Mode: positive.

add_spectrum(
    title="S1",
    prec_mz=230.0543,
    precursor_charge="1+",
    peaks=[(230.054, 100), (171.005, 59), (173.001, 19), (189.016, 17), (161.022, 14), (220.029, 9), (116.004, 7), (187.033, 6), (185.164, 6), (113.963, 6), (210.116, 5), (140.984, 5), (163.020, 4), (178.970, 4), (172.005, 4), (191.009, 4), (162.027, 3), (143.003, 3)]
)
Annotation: Best structure, with high confidence: Amiloride, NC(N)=NC(=O)c1nc(Cl)c(N)nc1N (C6H8ClN7O, [M+H]+). Likely class: Diazines. RT = 2.4 min.
Chance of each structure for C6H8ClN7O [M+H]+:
- Amiloride, NC(N)=NC(=O)c1nc(Cl)c(N)nc1N (0.95)
- other (0.05)
Peak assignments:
- 161.022 C4H6ClN4O+ (loss of C2H3N3)
- 230.054 precursor

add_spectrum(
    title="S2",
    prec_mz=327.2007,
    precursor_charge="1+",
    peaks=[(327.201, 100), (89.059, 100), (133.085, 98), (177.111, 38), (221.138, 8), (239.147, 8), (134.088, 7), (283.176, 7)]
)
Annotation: Composition C14H31O8+; not identified further. Likely class: Organooxygen compounds. RT = 2.7 min.
Peak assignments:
- 89.059 C4H9O2+
- 133.085 C6H13O3+ (loss of C8H18O5)
- 177.111 C8H17O4+ (loss of C6H14O4)
- 221.138 C10H21O5+ (loss of C4H10O3)
- 283.176 C12H27O7+ (loss of C2H4O)
- 327.201 precursor

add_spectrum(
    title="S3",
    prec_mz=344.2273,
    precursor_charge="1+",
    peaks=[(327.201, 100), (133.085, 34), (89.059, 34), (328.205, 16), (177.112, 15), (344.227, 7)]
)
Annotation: Best structure, with high confidence: heptaethylene glycol, OCCOCCOCCOCCOCCOCCOCCO (C14H30O8, [M+NH4]+). Likely class: Organooxygen compounds. RT = 2.7 min.
Chance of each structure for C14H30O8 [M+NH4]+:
- heptaethylene glycol, OCCOCCOCCOCCOCCOCCOCCO (0.97)
- other (0.03)
Peak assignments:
- 89.059 C4H9O2+ from *CCOCCO
- 133.085 C6H13O3+ from *CCOCCOCCO
- 177.112 C8H17O4+ from *CCOCCOCCOCCO
- 327.201 C14H31O8+ (loss of NH3)
- 344.227 precursor

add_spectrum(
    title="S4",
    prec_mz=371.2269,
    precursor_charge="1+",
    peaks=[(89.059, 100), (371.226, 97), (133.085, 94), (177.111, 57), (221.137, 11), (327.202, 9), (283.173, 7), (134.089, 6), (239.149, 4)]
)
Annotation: Composition C16H35O9+; not identified further. Likely class: Organooxygen compounds. RT = 2.8 min.
Peak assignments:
- 89.059 C4H9O2+
- 133.085 C6H13O3+
- 177.111 C8H17O4+ (loss of C8H18O5)
- 221.137 C10H21O5+ (loss of C6H14O4)
- 239.149 C10H23O6+ (loss of C6H12O3)
- 283.173 C12H27O7+ (loss of C4H8O2)
- 327.202 C14H31O8+ (loss of C2H4O)
- 371.226 precursor

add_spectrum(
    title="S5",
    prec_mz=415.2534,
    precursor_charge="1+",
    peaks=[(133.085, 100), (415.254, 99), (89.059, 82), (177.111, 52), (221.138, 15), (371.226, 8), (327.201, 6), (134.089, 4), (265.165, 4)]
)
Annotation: Putatively Nonaethylene glycol (C18H38O10, [M+H]+): OCCOCCOCCOCCOCCOCCOCCOCCOCCO Stereochemistry is not determined. Belongs to Organic oxygen compounds > Organooxygen compounds. RT = 2.9 min.
Peak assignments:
- 89.059 C4H9O2+ from *CCOCCO
- 133.085 C6H13O3+ from *CCOCCOCCO
- 177.111 C8H17O4+ from *CCOCCOCCOCCO
- 221.138 C10H21O5+ from *CCOCCOCCOCCOCCO
- 265.165 C12H25O6+ from *CCOCCOCCOCCOCCOCCO
- 327.201 C14H31O8+ from *OCCOCCOCCOCCOCCOCCOCCO
- 371.226 C16H35O9+ (loss of C2H4O)
- 415.254 precursor

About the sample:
Species: Homo sapiens
MS platform: maXis
Study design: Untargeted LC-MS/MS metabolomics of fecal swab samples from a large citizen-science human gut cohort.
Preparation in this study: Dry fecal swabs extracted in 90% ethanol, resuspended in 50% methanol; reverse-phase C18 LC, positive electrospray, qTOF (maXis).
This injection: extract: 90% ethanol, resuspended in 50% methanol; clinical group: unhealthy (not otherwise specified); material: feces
Data set: AmericanGut3K dataset
